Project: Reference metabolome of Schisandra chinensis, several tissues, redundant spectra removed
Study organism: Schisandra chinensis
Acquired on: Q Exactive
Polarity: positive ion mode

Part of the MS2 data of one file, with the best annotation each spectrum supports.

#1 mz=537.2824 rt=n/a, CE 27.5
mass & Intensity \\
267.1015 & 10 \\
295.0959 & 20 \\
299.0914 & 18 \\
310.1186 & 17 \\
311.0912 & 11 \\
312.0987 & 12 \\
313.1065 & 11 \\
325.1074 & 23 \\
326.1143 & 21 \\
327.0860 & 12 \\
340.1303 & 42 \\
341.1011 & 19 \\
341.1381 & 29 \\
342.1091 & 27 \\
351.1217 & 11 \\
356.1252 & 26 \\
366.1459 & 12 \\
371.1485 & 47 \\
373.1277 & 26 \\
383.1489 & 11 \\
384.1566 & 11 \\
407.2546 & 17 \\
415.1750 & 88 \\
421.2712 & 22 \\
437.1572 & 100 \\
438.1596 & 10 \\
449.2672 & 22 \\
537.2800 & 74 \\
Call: Unknown.

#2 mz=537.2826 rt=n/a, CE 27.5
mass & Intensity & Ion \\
73.0477 & 1 &  \\
81.0707 & 1 & C6H9+ \\
91.0582 & 1 &  \\
95.0860 & 1 & C7H11+ \\
105.0703 & 1 & C8H9+ \\
167.0562 & 1 & C5H11O6+ \\
299.0621 & 1 &  \\
300.0626 & 1 & C16H12O6+• \\
367.1883 & 1 & C21H28NaO4+ \\
383.1823 & 5 &  \\
417.2423 & 1 & C28H33O3+ \\
457.2726 & 1 & C29H38NaO3+ \\
475.2821 & 2 & C29H40NaO4+ \\
479.2404 & 1 & C27H36NaO6+ \\
493.2913 & 1 &  \\
501.2612 & 1 &  \\
519.2719 & 11 & C30H40NaO6+ \\
520.2714 & 1 &  \\
537.2827 & 100 & C30H42NaO7+ (precursor) \\
Call: C30H42NaO7+; most likely C30H42O7 as [M+Na]+. No structure assigned. Confidence 0.99.

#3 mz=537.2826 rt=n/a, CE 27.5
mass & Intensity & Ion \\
67.0550 & 1 & C5H7+ \\
73.0474 & 1 &  \\
81.0706 & 1 & C6H9+ \\
91.0588 & 1 &  \\
93.0703 & 1 & C7H9+ \\
95.0497 & 1 & C6H7O+ \\
137.0602 & 2 & C8H9O2+ \\
149.0468 & 1 &  \\
160.0392 & 1 &  \\
162.0550 & 4 &  \\
167.0556 & 1 & C5H11O6+ \\
175.0631 & 1 &  \\
192.0899 & 1 &  \\
299.0612 & 2 &  \\
300.0630 & 1 & C16H12O6+• \\
301.0599 & 1 &  \\
353.2677 & 1 &  \\
375.2158 & 1 & C20H32NaO5+ \\
383.1831 & 3 & C21H28NaO5+ \\
457.2722 & 5 & C29H38NaO3+ \\
458.2705 & 1 &  \\
475.2820 & 5 & C29H40NaO4+ \\
493.2932 & 4 & C29H42NaO5+ \\
501.2614 & 6 &  \\
519.2722 & 11 & C30H40NaO6+ \\
520.2737 & 1 &  \\
520.3573 & 1 &  \\
537.2817 & 100 & C30H42NaO7+ (precursor) \\
Call: C30H42NaO7+; most likely C30H42O7 as [M+Na]+. No structure assigned. Confidence 0.96.

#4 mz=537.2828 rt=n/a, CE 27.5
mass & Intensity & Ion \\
73.0478 & 1 &  \\
91.0582 & 4 &  \\
105.0337 & 1 & C7H5O+ \\
137.0604 & 1 & C8H9O2+ \\
161.0596 & 1 & C10H9O2+ \\
167.0554 & 4 & C5H11O6+ \\
168.0561 & 1 &  \\
219.1026 & 1 &  \\
267.0004 & 1 &  \\
268.0020 & 1 &  \\
299.0615 & 4 &  \\
300.0629 & 4 & C16H12O6+• \\
301.0602 & 1 &  \\
335.0956 & 1 &  \\
399.2314 & 1 &  \\
416.0376 & 1 &  \\
417.1848 & 1 &  \\
417.2404 & 19 & C26H34NaO3+ \\
417.2947 & 1 &  \\
418.2436 & 2 &  \\
457.2727 & 1 & C29H38NaO3+ \\
461.2288 & 2 &  \\
475.2816 & 1 & C29H40NaO4+ \\
479.2413 & 8 & C27H36NaO6+ \\
480.2429 & 1 &  \\
501.2614 & 1 &  \\
519.2719 & 8 & C30H40NaO6+ \\
537.2814 & 100 & C30H42NaO7+ (precursor) \\
Call: Composition C30H42NaO7+; not identified further. Confidence 0.98.
Candidates for C30H42O7 [M+Na]+, with the chance of each: Cucurbitacin I, CC(C)(O)C=CC(=O)C(C)(O)C1C(O)CC2(C)C3CC=C4C(C=C(O)C(=O)C4(C)C)C3(C)C(=O)CC12C (0.10) | something else (0.90)

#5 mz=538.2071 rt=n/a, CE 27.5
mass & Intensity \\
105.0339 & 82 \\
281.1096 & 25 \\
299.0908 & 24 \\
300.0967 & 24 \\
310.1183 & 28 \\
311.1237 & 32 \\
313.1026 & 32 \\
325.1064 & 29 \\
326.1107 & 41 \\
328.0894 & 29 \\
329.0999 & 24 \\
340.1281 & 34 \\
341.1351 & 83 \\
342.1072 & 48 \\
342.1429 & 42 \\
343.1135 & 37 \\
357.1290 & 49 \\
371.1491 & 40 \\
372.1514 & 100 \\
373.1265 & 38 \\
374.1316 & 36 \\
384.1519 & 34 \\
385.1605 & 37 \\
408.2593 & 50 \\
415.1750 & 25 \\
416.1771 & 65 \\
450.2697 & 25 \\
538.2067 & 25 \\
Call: No confident match or formula.

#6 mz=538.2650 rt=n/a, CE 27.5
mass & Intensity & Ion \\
85.0291 & 8 & C4H5O2+ \\
91.0544 & 7 & C7H7+ \\
93.0340 & 8 & C6H5O+ \\
105.0704 & 12 & C8H9+ \\
107.0496 & 6 & C7H7O+ \\
125.0602 & 10 & C7H9O2+ \\
133.0649 & 10 & C9H9O+ \\
136.0518 & 8 &  \\
137.0597 & 69 & C8H9O2+ \\
139.0755 & 21 & C8H11O2+ \\
143.0858 & 6 & C11H11+ \\
145.0650 & 6 & C10H9O+ \\
151.0393 & 21 & C8H7O3+ \\
151.0754 & 100 & C9H11O2+ \\
153.0545 & 18 & C8H9O3+ \\
165.0549 & 13 & C9H9O3+ \\
165.0912 & 35 & C10H13O2+ \\
167.0701 & 19 & C9H11O3+ \\
171.0804 & 8 & C12H11O+ \\
179.1068 & 27 & C11H15O2+ \\
188.0832 & 9 &  \\
202.0989 & 10 & C13H14O2+• \\
203.1068 & 36 & C13H15O2+ \\
217.1224 & 29 & C14H17O2+ \\
221.1172 & 47 & C13H17O3+ \\
235.1328 & 43 & C14H19O3+ \\
341.1745 & 29 & C21H25O4+ \\
359.1844 & 34 &  \\
Call: C27H40NO10+; most likely C27H36O10 as [M+NH4]+. No structure assigned. Confidence 1.00.
Candidates for C27H36O10 [M+NH4]+, with the chance of each: COc1ccc(C2OC(c3ccc(OC4OC(CO)C(O)C(O)C4O)c(OC)c3)C(C)C2C)cc1OC (in silico) (0.12) | something else (0.88)

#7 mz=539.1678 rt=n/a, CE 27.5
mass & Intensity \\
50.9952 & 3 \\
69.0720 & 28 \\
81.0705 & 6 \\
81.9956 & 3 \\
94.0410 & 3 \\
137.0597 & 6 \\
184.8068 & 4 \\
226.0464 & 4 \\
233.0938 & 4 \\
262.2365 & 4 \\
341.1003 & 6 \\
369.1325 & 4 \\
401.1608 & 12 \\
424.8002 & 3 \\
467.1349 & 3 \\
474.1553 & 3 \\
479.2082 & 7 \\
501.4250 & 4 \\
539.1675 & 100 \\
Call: No annotation.

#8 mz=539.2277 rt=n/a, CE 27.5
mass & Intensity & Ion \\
79.0549 & 11 & C6H7+ \\
91.0548 & 12 & C7H7+ \\
103.0547 & 30 & C8H7+ \\
105.0702 & 10 & C8H9+ \\
107.0496 & 66 & C7H7O+ \\
115.0545 & 10 & C9H7+ \\
116.0624 & 8 &  \\
131.0493 & 17 & C9H7O+ \\
135.0805 & 15 & C9H11O+ \\
137.0598 & 87 & C8H9O2+ \\
144.0571 & 9 &  \\
151.0756 & 13 & C9H11O2+ \\
161.0598 & 28 & C10H9O2+ \\
163.0754 & 100 & C10H11O2+ \\
175.0756 & 12 & C11H11O2+ \\
177.0546 & 8 & C10H9O3+ \\
181.0860 & 34 & C10H13O3+ \\
189.0548 & 11 & C11H9O3+ \\
190.0622 & 8 &  \\
203.0702 & 28 & C12H11O3+ \\
204.0782 & 53 & C12H12O3+• \\
217.0860 & 22 & C13H13O3+ \\
340.1304 & 11 & C20H20O5+• \\
341.1383 & 35 & C20H21O5+ \\
353.1384 & 12 & C21H21O5+ \\
357.1344 & 9 & C20H21O6+ \\
509.2165 & 11 & C29H33O8+ \\
521.2158 & 11 &  \\
Call: Composition C30H35O9+; not identified further. Confidence 0.99.

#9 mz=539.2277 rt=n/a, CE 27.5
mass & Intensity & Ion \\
79.0549 & 8 & C6H7+ \\
91.0548 & 9 & C7H7+ \\
103.0547 & 24 & C8H7+ \\
105.0703 & 8 & C8H9+ \\
107.0496 & 44 & C7H7O+ \\
115.0546 & 8 & C9H7+ \\
122.0365 & 9 &  \\
131.0493 & 14 & C9H7O+ \\
135.0804 & 10 & C9H11O+ \\
137.0598 & 100 & C8H9O2+ \\
144.0573 & 7 &  \\
151.0755 & 8 & C9H11O2+ \\
161.0598 & 20 & C10H9O2+ \\
163.0754 & 64 & C10H11O2+ \\
175.0757 & 12 & C11H11O2+ \\
181.0861 & 23 & C10H13O3+ \\
189.0546 & 9 & C11H9O3+ \\
203.0701 & 19 & C12H11O3+ \\
204.0783 & 32 & C12H12O3+• \\
217.0862 & 14 & C13H13O3+ \\
265.0861 & 6 & C17H13O3+ \\
321.1117 & 11 & C20H17O4+ \\
340.1306 & 17 & C20H20O5+• \\
341.1383 & 24 & C20H21O5+ \\
353.1380 & 9 & C21H21O5+ \\
357.1337 & 6 & C20H21O6+ \\
367.1529 & 7 &  \\
521.2169 & 8 & C30H33O8+ \\
Call: Composition C30H35O9+; not identified further. Confidence 0.99.

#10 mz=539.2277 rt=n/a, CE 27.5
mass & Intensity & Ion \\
65.0396 & 1 &  \\
79.0549 & 1 &  \\
80.8892 & 1 &  \\
94.0420 & 3 &  \\
103.0549 & 1 &  \\
107.0493 & 1 &  \\
119.0494 & 1 &  \\
122.0366 & 9 &  \\
137.0598 & 100 & C8H9O2+ \\
138.0634 & 2 &  \\
151.0756 & 3 &  \\
163.0755 & 3 &  \\
175.0752 & 1 &  \\
189.0915 & 1 &  \\
213.0905 & 2 &  \\
219.1019 & 1 &  \\
259.0960 & 3 &  \\
302.0932 & 1 &  \\
317.1166 & 1 &  \\
335.1295 & 2 &  \\
347.1257 & 1 &  \\
367.1550 & 6 & C22H23O5+ \\
379.1539 & 2 &  \\
397.1653 & 5 & C23H25O6+ \\
491.2023 & 2 &  \\
503.2061 & 3 &  \\
521.2181 & 2 &  \\
Call: C30H35O9+; most likely C30H34O9 as [M+H]+. No structure assigned. Confidence 0.97.
Candidates for C30H34O9 [M+H]+, with the chance of each: COc1cc(CC(CO)c2cc(CC3COC(=O)C3Cc3ccc(O)c(OC)c3)cc(OC)c2O)ccc1O (in silico) (0.06) | Spathulatol, COc1cc(C2Oc3c(OC)cc4c(c3C2CO)C(c2ccc(O)c(OC)c2)C(CO)C(CO)C4)ccc1O (0.05) | something else (0.89)

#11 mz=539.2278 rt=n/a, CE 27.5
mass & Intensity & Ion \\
79.0550 & 12 & C6H7+ \\
91.0548 & 15 & C7H7+ \\
103.0547 & 25 & C8H7+ \\
105.0704 & 12 & C8H9+ \\
107.0496 & 52 & C7H7O+ \\
115.0547 & 12 & C9H7+ \\
131.0494 & 17 & C9H7O+ \\
135.0805 & 15 & C9H11O+ \\
137.0598 & 100 & C8H9O2+ \\
151.0755 & 20 & C9H11O2+ \\
161.0598 & 34 & C10H9O2+ \\
163.0754 & 79 & C10H11O2+ \\
175.0756 & 22 & C11H11O2+ \\
181.0861 & 31 & C10H13O3+ \\
189.0547 & 10 & C11H9O3+ \\
203.0702 & 22 & C12H11O3+ \\
204.0782 & 42 & C12H12O3+• \\
217.0855 & 20 & C13H13O3+ \\
265.0850 & 9 &  \\
297.1126 & 10 & C18H17O4+ \\
311.1270 & 9 &  \\
337.1434 & 9 & C21H21O4+ \\
340.1315 & 9 &  \\
341.1384 & 33 & C20H21O5+ \\
353.1375 & 8 &  \\
355.1534 & 9 &  \\
509.2168 & 12 & C29H33O8+ \\
521.2161 & 10 &  \\
Call: Composition C30H35O9+; not identified further. Confidence 0.99.

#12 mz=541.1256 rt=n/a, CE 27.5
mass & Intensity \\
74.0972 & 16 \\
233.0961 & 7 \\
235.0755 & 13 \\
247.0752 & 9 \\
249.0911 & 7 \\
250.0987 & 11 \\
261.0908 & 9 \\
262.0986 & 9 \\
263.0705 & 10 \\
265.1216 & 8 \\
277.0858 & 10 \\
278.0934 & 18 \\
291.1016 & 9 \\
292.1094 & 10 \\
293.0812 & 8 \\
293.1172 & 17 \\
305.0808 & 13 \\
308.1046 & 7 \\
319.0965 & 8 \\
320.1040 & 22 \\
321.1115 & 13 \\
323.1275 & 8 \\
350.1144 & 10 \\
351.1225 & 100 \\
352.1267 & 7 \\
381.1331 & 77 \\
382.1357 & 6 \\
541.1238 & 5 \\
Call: No annotation.

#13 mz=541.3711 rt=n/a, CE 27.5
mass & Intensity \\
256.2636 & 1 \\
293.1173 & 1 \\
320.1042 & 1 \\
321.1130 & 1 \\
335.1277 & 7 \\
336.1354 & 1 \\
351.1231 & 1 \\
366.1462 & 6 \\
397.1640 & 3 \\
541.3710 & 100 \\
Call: No annotation.

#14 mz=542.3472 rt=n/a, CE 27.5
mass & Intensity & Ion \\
55.0550 & 16 & C4H7+ \\
67.0551 & 32 & C5H7+ \\
79.0549 & 22 & C6H7+ \\
81.0342 & 19 & C5H5O+ \\
81.0706 & 28 & C6H9+ \\
83.0498 & 14 & C5H7O+ \\
91.0548 & 31 & C7H7+ \\
93.0704 & 25 & C7H9+ \\
95.0861 & 31 & C7H11+ \\
105.0702 & 30 & C8H9+ \\
107.0860 & 22 & C8H11+ \\
119.0859 & 24 & C9H11+ \\
131.0856 & 19 & C10H11+ \\
133.1014 & 18 & C10H13+ \\
143.0859 & 14 & C11H11+ \\
145.1022 & 14 & C11H13+ \\
155.0851 & 19 & C12H11+ \\
157.1012 & 19 & C12H13+ \\
169.1015 & 14 & C13H13+ \\
193.1016 & 14 & C15H13+ \\
207.1169 & 19 & C16H15+ \\
221.1328 & 14 & C17H17+ \\
303.1758 & 15 &  \\
401.2475 & 22 &  \\
415.2614 & 17 &  \\
417.2795 & 19 & C29H37O2+ \\
443.2581 & 80 & C30H35O3+ \\
461.2692 & 100 & C30H37O4+ \\
Call: C32H48NO6+; most likely C32H44O6 as [M+NH4]+. No structure assigned. Confidence 0.94.

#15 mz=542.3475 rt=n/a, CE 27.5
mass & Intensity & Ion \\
67.0551 & 12 & C5H7+ \\
83.0499 & 12 & C5H7O+ \\
91.0549 & 9 & C7H7+ \\
93.0704 & 12 & C7H9+ \\
95.0861 & 16 & C7H11+ \\
105.0703 & 11 & C8H9+ \\
119.0859 & 15 & C9H11+ \\
131.0857 & 9 & C10H11+ \\
133.1014 & 9 & C10H13+ \\
143.0854 & 9 & C11H11+ \\
145.1016 & 8 & C11H13+ \\
155.0857 & 9 & C12H11+ \\
157.1012 & 23 & C12H13+ \\
171.1172 & 11 & C13H15+ \\
195.1169 & 8 & C15H15+ \\
199.1119 & 8 & C14H15O+ \\
207.1168 & 8 & C16H15+ \\
209.1326 & 9 & C16H17+ \\
217.1229 & 12 & C14H17O2+ \\
219.1165 & 9 & C17H15+ \\
247.1486 & 9 & C19H19+ \\
261.1640 & 9 & C20H21+ \\
401.2477 & 65 &  \\
417.2803 & 12 & C29H37O2+ \\
443.2584 & 30 & C30H35O3+ \\
461.2687 & 100 & C30H37O4+ \\
462.2715 & 8 &  \\
479.2802 & 13 & C30H39O5+ \\
Call: C32H48NO6+; most likely C32H44O6 as [M+NH4]+. No structure assigned. Confidence 0.96.

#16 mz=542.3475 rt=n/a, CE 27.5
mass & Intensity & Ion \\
67.0551 & 12 & C5H7+ \\
83.0499 & 12 & C5H7O+ \\
91.0549 & 9 & C7H7+ \\
93.0704 & 12 & C7H9+ \\
95.0861 & 16 & C7H11+ \\
105.0703 & 11 & C8H9+ \\
119.0859 & 15 & C9H11+ \\
131.0857 & 9 & C10H11+ \\
133.1014 & 9 & C10H13+ \\
143.0854 & 9 & C11H11+ \\
145.1016 & 8 & C11H13+ \\
155.0857 & 9 & C12H11+ \\
157.1012 & 23 & C12H13+ \\
171.1172 & 11 & C13H15+ \\
195.1169 & 8 & C15H15+ \\
199.1119 & 8 & C14H15O+ \\
207.1168 & 8 & C16H15+ \\
209.1326 & 9 & C16H17+ \\
217.1229 & 12 & C14H17O2+ \\
219.1165 & 9 & C17H15+ \\
247.1486 & 9 & C19H19+ \\
261.1640 & 9 & C20H21+ \\
401.2477 & 65 &  \\
417.2803 & 12 & C29H37O2+ \\
443.2584 & 30 & C30H35O3+ \\
461.2687 & 100 & C30H37O4+ \\
462.2715 & 8 &  \\
479.2802 & 13 & C30H39O5+ \\
Call: C32H48NO6+; most likely C32H44O6 as [M+NH4]+. No structure assigned. Confidence 0.96.

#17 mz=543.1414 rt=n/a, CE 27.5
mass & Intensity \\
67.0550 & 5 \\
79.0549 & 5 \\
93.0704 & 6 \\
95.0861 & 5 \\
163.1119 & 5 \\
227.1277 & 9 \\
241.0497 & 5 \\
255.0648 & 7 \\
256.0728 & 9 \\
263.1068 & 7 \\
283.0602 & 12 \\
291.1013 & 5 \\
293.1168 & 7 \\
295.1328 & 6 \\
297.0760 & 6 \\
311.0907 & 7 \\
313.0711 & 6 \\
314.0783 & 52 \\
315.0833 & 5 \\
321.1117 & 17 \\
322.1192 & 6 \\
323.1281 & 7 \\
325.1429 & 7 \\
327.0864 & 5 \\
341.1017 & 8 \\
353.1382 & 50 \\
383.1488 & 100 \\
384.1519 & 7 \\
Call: No annotation.

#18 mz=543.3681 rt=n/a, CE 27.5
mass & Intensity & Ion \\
55.0551 & 18 & C4H7+ \\
67.0551 & 46 & C5H7+ \\
69.0707 & 13 & C5H9+ \\
79.0549 & 60 & C6H7+ \\
81.0706 & 43 & C6H9+ \\
83.0862 & 10 & C6H11+ \\
91.0548 & 28 & C7H7+ \\
93.0704 & 76 & C7H9+ \\
95.0497 & 12 & C6H7O+ \\
95.0861 & 56 & C7H11+ \\
97.0653 & 6 & C6H9O+ \\
105.0703 & 21 & C8H9+ \\
107.0496 & 10 & C7H7O+ \\
107.0859 & 49 & C8H11+ \\
109.1015 & 9 & C8H13+ \\
117.0702 & 16 & C9H9+ \\
119.0858 & 18 & C9H11+ \\
121.0652 & 6 & C8H9O+ \\
121.1014 & 23 & C9H13+ \\
131.0856 & 9 & C10H11+ \\
133.1013 & 9 & C10H13+ \\
135.1169 & 61 & C10H15+ \\
145.1012 & 35 & C11H13+ \\
163.1118 & 64 & C11H15O+ \\
181.1223 & 15 & C11H17O2+ \\
227.1277 & 100 & C12H19O4+ \\
261.2214 & 8 & C18H29O+ \\
543.3681 & 38 & C33H51O6+ (precursor) \\
Call: Composition C33H51O6+; not identified further. Confidence 0.94.

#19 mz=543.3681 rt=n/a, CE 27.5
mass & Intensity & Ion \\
55.0551 & 17 & C4H7+ \\
67.0551 & 28 & C5H7+ \\
69.0706 & 10 & C5H9+ \\
79.0549 & 18 & C6H7+ \\
81.0706 & 24 & C6H9+ \\
83.0862 & 9 & C6H11+ \\
91.0548 & 20 & C7H7+ \\
93.0704 & 18 & C7H9+ \\
95.0498 & 7 & C6H7O+ \\
95.0861 & 13 & C7H11+ \\
97.1018 & 9 & C7H13+ \\
105.0703 & 18 & C8H9+ \\
107.0860 & 12 & C8H11+ \\
109.1016 & 8 & C8H13+ \\
117.0702 & 11 & C9H9+ \\
119.0858 & 13 & C9H11+ \\
129.0701 & 9 & C10H9+ \\
131.0857 & 15 & C10H11+ \\
133.1013 & 9 & C10H13+ \\
143.0857 & 11 & C11H11+ \\
145.1012 & 13 & C11H13+ \\
157.1012 & 10 & C12H13+ \\
159.1169 & 11 & C12H15+ \\
169.1011 & 7 & C13H13+ \\
171.1167 & 7 & C13H15+ \\
451.3207 & 9 & C30H43O3+ \\
525.3571 & 21 & C33H49O5+ \\
543.3680 & 100 & C33H51O6+ (precursor) \\
Call: Composition C33H51O6+; not identified further. Confidence 0.98.

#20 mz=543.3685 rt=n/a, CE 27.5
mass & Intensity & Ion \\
55.0551 & 18 & C4H7+ \\
67.0551 & 27 & C5H7+ \\
69.0707 & 9 & C5H9+ \\
79.0549 & 21 & C6H7+ \\
81.0342 & 8 & C5H5O+ \\
81.0706 & 23 & C6H9+ \\
83.0861 & 9 & C6H11+ \\
91.0548 & 21 & C7H7+ \\
93.0705 & 18 & C7H9+ \\
95.0861 & 14 & C7H11+ \\
97.1018 & 10 & C7H13+ \\
105.0703 & 22 & C8H9+ \\
107.0859 & 12 & C8H11+ \\
109.1016 & 9 & C8H13+ \\
117.0702 & 11 & C9H9+ \\
119.0858 & 16 & C9H11+ \\
129.0700 & 10 & C10H9+ \\
131.0857 & 19 & C10H11+ \\
133.1013 & 11 & C10H13+ \\
143.0858 & 12 & C11H11+ \\
145.1013 & 14 & C11H13+ \\
157.1014 & 11 & C12H13+ \\
159.1170 & 11 & C12H15+ \\
171.1169 & 9 & C13H15+ \\
433.3105 & 8 & C30H41O2+ \\
451.3200 & 10 & C30H43O3+ \\
525.3578 & 19 & C33H49O5+ \\
543.3682 & 100 & C33H51O6+ (precursor) \\
Call: Composition C33H51O6+; not identified further. Confidence 0.98.

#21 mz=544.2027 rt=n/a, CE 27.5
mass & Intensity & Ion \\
91.0548 & 13 & C7H7+ \\
95.0499 & 5 & C6H7O+ \\
102.0468 & 6 &  \\
103.0549 & 6 & C8H7+ \\
105.0705 & 11 & C8H9+ \\
119.0494 & 13 & C8H7O+ \\
121.0651 & 17 & C8H9O+ \\
130.0417 & 6 &  \\
131.0499 & 8 & C9H7O+ \\
133.0651 & 6 & C9H9O+ \\
135.0444 & 8 & C8H7O2+ \\
137.0598 & 100 & C8H9O2+ \\
147.0441 & 29 & C9H7O2+ \\
149.0597 & 18 & C9H9O2+ \\
150.0675 & 14 & C9H10O2+• \\
151.0391 & 18 & C8H7O3+ \\
161.0597 & 31 & C10H9O2+ \\
162.0677 & 49 & C10H10O2+• \\
163.0749 & 10 & C10H11O2+ \\
178.0268 & 5 &  \\
179.0706 & 7 & C10H11O3+ \\
193.0499 & 19 & C10H9O4+ \\
297.0760 & 27 & C17H13O5+ \\
299.0914 & 26 & C17H15O5+ \\
317.1018 & 21 & C17H17O6+ \\
329.1020 & 36 &  \\
347.1113 & 5 &  \\
357.0858 & 5 &  \\
Call: C24H34NO13+; most likely C24H30O13 as [M+NH4]+. No structure assigned. Confidence 0.97.

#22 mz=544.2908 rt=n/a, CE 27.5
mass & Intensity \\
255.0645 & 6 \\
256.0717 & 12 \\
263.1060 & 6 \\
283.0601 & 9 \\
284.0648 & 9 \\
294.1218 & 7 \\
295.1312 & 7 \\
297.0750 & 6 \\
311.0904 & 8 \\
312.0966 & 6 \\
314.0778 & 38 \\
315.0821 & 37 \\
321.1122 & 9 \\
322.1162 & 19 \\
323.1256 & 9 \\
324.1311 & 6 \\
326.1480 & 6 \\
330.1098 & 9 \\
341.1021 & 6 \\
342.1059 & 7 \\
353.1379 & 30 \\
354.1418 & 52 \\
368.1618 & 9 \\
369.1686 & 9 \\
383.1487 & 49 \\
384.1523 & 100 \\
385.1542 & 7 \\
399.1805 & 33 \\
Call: Unassigned.
